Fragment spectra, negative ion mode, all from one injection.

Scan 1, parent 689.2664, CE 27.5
59.014 53 C2H3O2-
85.066 11 C5H9O-
113.061 18 C6H9O2-
131.071 100 C6H11O3-
153.092 19 C9H13O2-
173.082 47 C8H13O4-
205.123 7 C13H17O2-
223.134 6 C13H19O3-
367.176 6 C19H27O7-
427.198 12 C21H31O9-
Call: Ion formula probably C31H45O17-.

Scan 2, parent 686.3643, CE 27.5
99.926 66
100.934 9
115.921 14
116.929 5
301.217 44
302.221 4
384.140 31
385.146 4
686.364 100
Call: Unknown.

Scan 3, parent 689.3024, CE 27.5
59.014 29 C2H3O2-
71.014 14 C3H3O2-
73.029 5 C3H5O2-
85.030 7 C4H5O2-
101.024 12 C4H5O3-
113.025 6 C5H5O3-
441.249 24 C23H37O8-
483.260 100 C25H39O9-
484.264 7
Call: Ion formula probably C32H49O16-.

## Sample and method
Species named by the depositors: Sagittaria trifolia
Mass spectrometer: Q Exactive
Title: Reference metabolome of Sagittaria trifolia, several tissues, redundant spectra removed
